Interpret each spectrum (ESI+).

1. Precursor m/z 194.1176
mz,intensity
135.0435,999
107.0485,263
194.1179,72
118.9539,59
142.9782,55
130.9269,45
The ion is C11H16NO2+. Confidence 0.99. Retention 4.7 min.
Fragment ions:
- 107.0485 C7H7O+ (loss of C4H9NO)
- 135.0435 C8H7O2+ (loss of C3H9N)
- 194.1179 precursor

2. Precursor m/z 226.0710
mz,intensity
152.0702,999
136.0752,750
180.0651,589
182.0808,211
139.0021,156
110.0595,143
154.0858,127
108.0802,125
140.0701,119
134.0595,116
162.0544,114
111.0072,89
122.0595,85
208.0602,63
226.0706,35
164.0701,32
Ion C10H12NO5+, likely [M+H]+ of C10H11NO5; structure open. Confidence 0.90. Retention 4.9 min.
Fragment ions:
- 108.0802 C7H10N+ (loss of C3H2O5)
- 110.0595 C6H8NO+ (loss of C4H4O4)
- 111.0072 C5H3O3+ (loss of C5H9NO2)
- 122.0595 C7H8NO+ (loss of C3H4O4)
- 134.0595 C8H8NO+ (loss of C2H4O4)
- 136.0752 C8H10NO+ (loss of C2H2O4)
- 140.0701 C7H10NO2+ (loss of C3H2O3)
- 152.0702 C8H10NO2+ (loss of C2H2O3)
- 154.0858 C8H12NO2+ (loss of C2O3)
- 162.0544 C9H8NO2+ (loss of CH2O2 + H2O)
- 180.0651 C9H10NO3+ (loss of CH2O2)
- 182.0808 C9H12NO3+ (loss of CO2)
- 208.0602 C10H10NO4+ (loss of H2O)
- 226.0706 precursor

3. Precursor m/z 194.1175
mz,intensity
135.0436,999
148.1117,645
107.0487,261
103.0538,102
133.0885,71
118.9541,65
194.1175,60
Ion C11H16NO2+, likely [M+H]+ of C11H15NO2; structure open. Confidence 0.95. Retention 5.0 min.
Possible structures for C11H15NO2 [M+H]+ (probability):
- 2-phenyl-2-(propylamino)acetic acid, CCCNC(C(=O)O)c1ccccc1 (28%)
- other (72%)
Fragment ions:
- 103.0538 C8H7+ (loss of C3H9NO2)
- 107.0487 C7H7O+ (loss of C4H9NO)
- 135.0436 C8H7O2+ (loss of C3H9N)
- 148.1117 C10H14N+ (loss of CH2O2)
- 194.1175 precursor

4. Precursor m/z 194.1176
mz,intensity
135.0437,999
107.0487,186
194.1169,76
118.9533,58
The ion is C11H16NO2+. Confidence 0.99. Retention 5.2 min.
Fragment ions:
- 107.0487 C7H7O+ (loss of C4H9NO)
- 135.0437 C8H7O2+ (loss of C3H9N)
- 194.1169 precursor

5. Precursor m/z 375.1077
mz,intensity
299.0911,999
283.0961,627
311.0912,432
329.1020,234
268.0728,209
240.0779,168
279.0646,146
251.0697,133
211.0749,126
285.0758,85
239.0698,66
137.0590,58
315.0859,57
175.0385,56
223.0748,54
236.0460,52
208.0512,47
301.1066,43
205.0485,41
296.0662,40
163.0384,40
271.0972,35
Ion C19H19O8+, likely [M+H]+ of C19H18O8; structure open. Confidence 0.86. Retention 5.3 min.
Possible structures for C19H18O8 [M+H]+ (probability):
- COc1cc(C2Oc3c(OC)cc(C(=O)C(=O)O)cc3C2CO)ccc1O (in silico) (16%)
- other (84%)
Fragment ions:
- 137.0590 C8H9O2+
- 175.0385 C10H7O3+
- 205.0485 C11H9O4+ (loss of C8H10O4)
- 211.0749 C14H11O2+ (loss of C5H8O6)
- 223.0748 C15H11O2+ (loss of C4H8O6)
- 239.0698 C15H11O3+ (loss of C4H8O5)
- 240.0779 C15H12O3+•
- 251.0697 C16H11O3+ (loss of C3H8O5)
- 268.0728 C16H12O4+•
- 279.0646 C17H11O4+ (loss of C2H8O4)
- 283.0961 C17H15O4+ (loss of C2H4O4)
- 299.0911 C17H15O5+ (loss of C2H4O3)
- 301.1066 C17H17O5+ (loss of C2H2O3)
- 311.0912 C18H15O5+ (loss of CH2O2 + H2O)
- 315.0859 C17H15O6+ (loss of C2H4O2)

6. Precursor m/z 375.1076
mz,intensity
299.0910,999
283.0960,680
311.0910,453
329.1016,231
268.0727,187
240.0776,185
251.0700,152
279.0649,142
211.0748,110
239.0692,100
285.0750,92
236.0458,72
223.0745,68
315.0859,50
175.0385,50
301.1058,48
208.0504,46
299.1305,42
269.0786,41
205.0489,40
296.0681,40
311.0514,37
Ion C19H19O8+, likely [M+H]+ of C19H18O8; structure open. Confidence 0.86. Retention 5.3 min.
Possible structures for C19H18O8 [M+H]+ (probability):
- COc1cc(C2Oc3c(OC)cc(C(=O)C(=O)O)cc3C2CO)ccc1O (in silico) (16%)
- other (84%)
Fragment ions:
- 175.0385 C10H7O3+
- 205.0489 C11H9O4+ (loss of C8H10O4)
- 211.0748 C14H11O2+ (loss of C5H8O6)
- 223.0745 C15H11O2+ (loss of C4H8O6)
- 239.0692 C15H11O3+ (loss of C4H8O5)
- 240.0776 C15H12O3+•
- 251.0700 C16H11O3+ (loss of C3H8O5)
- 268.0727 C16H12O4+•
- 279.0649 C17H11O4+ (loss of C2H8O4)
- 283.0960 C17H15O4+ (loss of C2H4O4)
- 285.0750 C16H13O5+ (loss of C3H6O3)
- 299.0910 C17H15O5+ (loss of C2H4O3)
- 301.1058 C17H17O5+ (loss of C2H2O3)
- 311.0910 C18H15O5+ (loss of CH2O2 + H2O)
- 315.0859 C17H15O6+ (loss of C2H4O2)
- 329.1016 C18H17O6+ (loss of CH2O2)

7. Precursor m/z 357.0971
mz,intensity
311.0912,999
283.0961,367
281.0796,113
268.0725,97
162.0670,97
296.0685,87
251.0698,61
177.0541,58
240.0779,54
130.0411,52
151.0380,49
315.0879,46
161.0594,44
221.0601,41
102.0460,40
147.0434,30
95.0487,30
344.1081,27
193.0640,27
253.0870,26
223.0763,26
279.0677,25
The ion is C19H17O7+. Confidence 1.00. Retention 5.4 min.
Fragment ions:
- 151.0380 C8H7O3+
- 161.0594 C10H9O2+ (loss of C9H8O5)
- 177.0541 C10H9O3+ (loss of C9H8O4)
- 251.0698 C16H11O3+ (loss of C3H6O4)
- 281.0796 C17H13O4+ (loss of C2H4O3)
- 283.0961 C17H15O4+ (loss of C2H2O3)
- 311.0912 C18H15O5+ (loss of CH2O2)

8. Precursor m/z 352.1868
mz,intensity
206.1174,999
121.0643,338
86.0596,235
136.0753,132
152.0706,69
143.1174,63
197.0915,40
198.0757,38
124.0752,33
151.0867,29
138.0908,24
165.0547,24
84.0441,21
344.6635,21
Ion C17H26N3O5+, likely [M+H]+ of C17H25N3O5; structure open. Confidence 0.98. Retention 5.5 min.
Possible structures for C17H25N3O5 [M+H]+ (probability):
- NC(CCC(=O)NCCCC(=O)NCCc1ccc(O)cc1)C(=O)O (in silico) (22%)
- other (78%)
Fragment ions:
- 86.0596 C4H8NO+
- 121.0643 C8H9O+
- 136.0753 C8H10NO+
- 143.1174 C7H15N2O+
- 152.0706 C8H10NO2+
- 206.1174 C12H16NO2+ (loss of C5H10N2O3)

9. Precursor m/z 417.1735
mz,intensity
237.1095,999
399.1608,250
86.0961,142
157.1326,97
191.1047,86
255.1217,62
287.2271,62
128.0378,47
Ion C21H23F2N4O3+; neutral C21H22F2N4O3, RDBE 12; structure open. Retention 5.6 min.
Fragment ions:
- 86.0961 C5H12N+
- 157.1326 C8H17N2O+
- 237.1095 C11H15N3O3+•
- 399.1608 C21H21F2N4O2+ (loss of H2O)

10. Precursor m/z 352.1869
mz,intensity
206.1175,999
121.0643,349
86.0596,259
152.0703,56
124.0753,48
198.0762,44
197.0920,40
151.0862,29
Ion C17H26N3O5+, likely [M+H]+ of C17H25N3O5; structure open. Likely class: Carboxylic acids and derivatives. Confidence 0.99. Retention 5.6 min.
Possible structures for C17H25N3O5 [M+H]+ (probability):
- NC(CCC(=O)NCCCC(=O)NCCc1ccc(O)cc1)C(=O)O (in silico) (22%)
- other (78%)
Fragment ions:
- 86.0596 C4H8NO+
- 121.0643 C8H9O+
- 124.0753 C7H10NO+
- 152.0703 C8H10NO2+
- 198.0762 C9H12NO4+ (loss of C8H14N2O)
- 206.1175 C12H16NO2+ (loss of C5H10N2O3)

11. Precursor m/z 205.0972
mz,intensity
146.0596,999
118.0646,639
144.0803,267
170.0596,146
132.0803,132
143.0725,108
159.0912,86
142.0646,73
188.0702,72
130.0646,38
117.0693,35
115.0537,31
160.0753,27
Putatively Tryptophan (C11H12N2O2, [M+H]+): NC(Cc1c[nH]c2ccccc12)C(=O)O. Retention 5.6 min.
Fragment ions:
- 115.0537 C9H7+ (loss of C2H6N2O2)
- 117.0693 C9H9+ (loss of C2H4N2O2)
- 118.0646 C8H8N+ from *c1c[nH]c2ccccc12
- 130.0646 C9H8N+ indolylmethyl (quinolinium)
- 132.0803 C9H10N+ from *Cc1c[nH]c2ccccc12
- 142.0646 C10H8N+ (loss of CH5NO2)
- 143.0725 C10H9N+•
- 144.0803 C10H10N+ (loss of CH3NO2)
- 146.0596 C9H8NO+ (loss of C2H5NO)
- 159.0912 C10H11N2+ tryptophan immonium
- 160.0753 C10H10NO+ (loss of CH3NO)
- 170.0596 C11H8NO+ (loss of H2O + NH3)
- 188.0702 C11H10NO2+ (loss of NH3)

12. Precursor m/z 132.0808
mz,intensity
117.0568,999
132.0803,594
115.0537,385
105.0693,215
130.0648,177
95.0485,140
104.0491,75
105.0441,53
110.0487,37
The ion is C9H10N+. Likely class: Indoles and derivatives. May be an in-source fragment. Confidence 1.00. Retention 5.6 min.
Fragment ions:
- 104.0491 C7H6N+ (loss of C2H4)
- 105.0693 C8H9+ (loss of HCN)
- 115.0537 C9H7+ (loss of NH3)
- 117.0568 C8H7N+•
- 132.0803 precursor

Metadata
MS platform: Orbitrap Fusion
Method: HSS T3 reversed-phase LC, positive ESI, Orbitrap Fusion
Run type: pooled QC
Title: Sorghum Root Metabolomics
Repository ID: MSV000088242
